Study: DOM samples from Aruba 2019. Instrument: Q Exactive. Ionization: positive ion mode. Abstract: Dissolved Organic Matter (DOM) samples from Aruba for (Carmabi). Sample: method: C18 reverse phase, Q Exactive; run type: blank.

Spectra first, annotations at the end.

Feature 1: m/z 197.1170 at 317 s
111.044 = 999 [C6H7O2+ (C5H10O lost)]
179.107 = 957 [C11H15O2+ (H2O lost)]
83.050 = 753 [C5H7O+ (C6H10O2 lost)]
135.080 = 719 [C9H11O+ (C2H6O2 lost)]
133.101 = 719 [C10H13+ (CH2O2 + H2O lost)]
151.112 = 550 [C10H15O+ (CH2O2 lost)]
129.055 = 520 [C6H9O3+ (C5H8 lost)]
197.117 = 473 [precursor]
137.096 = 450 [C9H13O+ (C2H4O2 lost)]
101.060 = 427 [C5H9O2+ (C6H8O lost)]
Feature 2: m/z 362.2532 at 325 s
251.200 = 999 [C16H27O2+ (C2H9NO4 lost)]
76.040 = 893 [C2H6NO2+]
95.086 = 763 [C7H11+]
326.232 = 760 [C18H32NO4+ (2 H2O lost)]
109.101 = 726 [C8H13+]
81.070 = 544 [C6H9+]
233.190 = 521 [C16H25O+ (C2H11NO5 lost)]
308.222 = 400 [C18H30NO3+ (3 H2O lost)]
215.179 = 384 [C16H23+ (C2H13NO6 lost)]
280.227 = 330 [C17H30NO2+ (CH6O4 lost)]
Feature 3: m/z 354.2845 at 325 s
117.091 = 999 [C6H13O2+]
309.254 = 659
309.226 = 590
175.133 = 362 [C9H19O3+ (C8H21NO3 lost)]
187.096 = 170 [C9H15O4+ (C8H25NO2 lost)]
193.143 = 94 [C9H21O4+ (C8H19NO2 lost)]
233.175 = 70
209.165 = 67
319.154 = 66
99.081 = 65 [C6H11O+]
Feature 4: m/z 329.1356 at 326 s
89.060 = 999 [C4H9O2+]
145.122 = 380 [C8H17O2+ (C6H9KO4 lost)]
329.135 = 332 [precursor]
97.005 = 326 [C3H6KO+]
156.139 = 203
301.036 = 192
185.058 = 191 [C7H14KO3+ (C7H12O3 lost)]
100.112 = 142
311.235 = 122
123.021 = 101 [C5H8KO+]
Feature 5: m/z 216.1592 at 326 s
198.149 = 999 [C11H20NO2+ (H2O lost)]
170.154 = 290 [C10H20NO+ (CH2O2 lost)]
153.091 = 194 [C9H13O2+ (C2H9NO lost)]
107.086 = 162 [C8H11+ (C3H11NO3 lost)]
125.096 = 114 [C8H13O+ (C3H9NO2 lost)]
135.080 = 112 [C9H11O+ (C2H11NO2 lost)]
156.138 = 57 [C9H18NO+ (C2H4O2 lost)]
216.159 = 37 [precursor]
79.055 = 33
180.138 = 32
Feature 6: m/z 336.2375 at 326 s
147.065 = 999 [C6H11O4+ (C10H23NO2 lost)]
129.055 = 639 [C6H9O3+]
111.044 = 343 [C6H7O2+]
173.081 = 272 [C8H13O4+ (C8H21NO2 lost)]
101.060 = 197 [C5H9O2+]
201.112 = 135
83.050 = 56 [C5H7O+]
283.155 = 42
227.127 = 37
232.113 = 37
Feature 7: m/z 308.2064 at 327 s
147.065 = 999 [C6H11O4+ (C8H19NO2 lost)]
129.055 = 784 [C6H9O3+ (C8H21NO3 lost)]
111.044 = 439 [C6H7O2+ (C8H23NO4 lost)]
101.060 = 328 [C5H9O2+]
201.112 = 89
83.050 = 47 [C5H7O+]
Feature 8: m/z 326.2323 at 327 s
117.091 = 999 [C6H13O2+]
309.227 = 444
175.133 = 299 [C9H19O3+ (C9H13NO lost)]
193.143 = 74 [C9H21O4+ (C9H11N lost)]
115.076 = 58 [C6H11O2+]
233.174 = 56
99.081 = 41 [C6H11O+]
251.182 = 32
101.097 = 31
Feature 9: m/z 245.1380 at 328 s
245.138 = 999 [precursor]
121.101 = 681 [C9H13+ (C3H8O5 lost)]
163.112 = 459 [C11H15O+ (CH6O4 lost)]
227.128 = 376 [C12H19O4+ (H2O lost)]
139.112 = 337 [C9H15O+ (C3H6O4 lost)]
135.117 = 263 [C10H15+ (C2H6O5 lost)]
93.070 = 198 [C7H9+ (C5H12O5 lost)]
145.101 = 178 [C11H13+ (CH8O5 lost)]
185.117 = 177 [C10H17O3+ (C2H4O2 lost)]
79.055 = 159 [C6H7+ (C6H14O5 lost)]
Feature 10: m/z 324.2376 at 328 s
115.076 = 999 [C6H11O2+]
97.065 = 265 [C6H9O+]
117.091 = 207 [C6H13O2+]
173.117 = 46 [C9H17O3+ (C6H17NO3 lost)]
175.133 = 39
75.045 = 33
289.201 = 33
87.081 = 28
101.096 = 24
157.123 = 22
Feature 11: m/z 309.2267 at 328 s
117.091 = 999 [C6H13O2+ (C9H20O4 lost)]
147.065 = 483 [C6H11O4+ (C9H22O2 lost)]
129.055 = 435 [C6H9O3+ (C9H24O3 lost)]
148.068 = 353
130.058 = 268
111.044 = 231 [C6H7O2+ (C9H26O4 lost)]
101.060 = 225 [C5H9O2+]
175.133 = 195 [C9H19O3+ (C6H14O3 lost)]
112.048 = 178
102.063 = 111
Feature 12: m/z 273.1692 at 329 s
111.044 = 999 [C6H7O2+ (C8H18O3 lost)]
129.055 = 988 [C6H9O3+ (C8H16O2 lost)]
101.060 = 586 [C5H9O2+ (C9H16O3 lost)]
147.065 = 522 [C6H11O4+ (C8H14O lost)]
183.102 = 385 [C10H15O3+ (C4H10O2 lost)]
201.112 = 313 [C10H17O4+ (C4H8O lost)]
83.050 = 251 [C5H7O+ (C9H18O4 lost)]
228.159 = 161
229.144 = 159 [C12H21O4+ (C2H4O lost)]
86.097 = 87

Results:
1 (197.1170): Ion formula C11H17O3+; adduct and structure open. (p = 1.00)
2 (362.2532): C18H36NO6+; most likely C18H35NO6 as [M+H]+. No structure assigned.
Candidates for C18H35NO6 [M+H]+, with the chance of each: O=C(O)CNC(=O)CCCCCCCC(O)C(O)CCCCCCO (in silico) 0.16 | something else 0.84
3 (354.2845): C17H40NO6+; most likely C17H36O6 as [M+NH4]+. No structure assigned.
Candidates for C17H36O6 [M+NH4]+, with the chance of each: CCOCC(C)OCC(C)OCC(C)OCC(C)OCC(C)O 0.43 | CCOC(C)COC(C)COC(C)COC(C)COC(C)CO 0.11 | CCOCCCOCCCOCCCOCCCOCCCO (in silico) 0.03 | something else 0.43
4 (329.1356): C14H26KO6+; most likely C14H26O6 as [M+K]+. No structure assigned. Another ion of the same compound would help confirm this. (p = 0.91)
5 (216.1592): C11H22NO3+; most likely C11H21NO3 as [M+H]+. No structure assigned. (p = 0.98).
Candidates for C11H21NO3 [M+H]+, with the chance of each: CN(C)C(=O)CCCCCCCC(=O)O (in silico) 0.22 | something else 0.78
6 (336.2375): C16H34NO6+; most likely C16H30O6 as [M+NH4]+. No structure assigned. (p = 0.90)
7 (308.2064): Ion formula C14H30NO6+; adduct and structure open. (p = 1.00)
8 (326.2323): Ion formula C18H32NO4+; adduct and structure open. (p = 0.98)
9 (245.1380): C12H21O5+; most likely C12H20O5 as [M+H]+. No structure assigned.
Candidates for C12H20O5 [M+H]+, with the chance of each: Pandangolide 1a, CC1CCCCCC(O)C(=O)C(O)CC(=O)O1 0.09 | 6-[5-(carboxymethyl)oxolan-2-yl]hexanoic acid, O=C(O)CCCCCC1CCC(CC(=O)O)O1 0.05 | O=C(O)CCCCCCCC1OC(=O)CC1O 0.03 | something else 0.83
10 (324.2376): C15H34NO6+; most likely C15H30O6 as [M+NH4]+. No structure assigned. (p = 0.99)
11 (309.2267): C15H33O6+; most likely C15H32O6 as [M+H]+. No structure assigned.
12 (273.1692): Ion formula C14H25O5+; adduct and structure open. (p = 0.98)
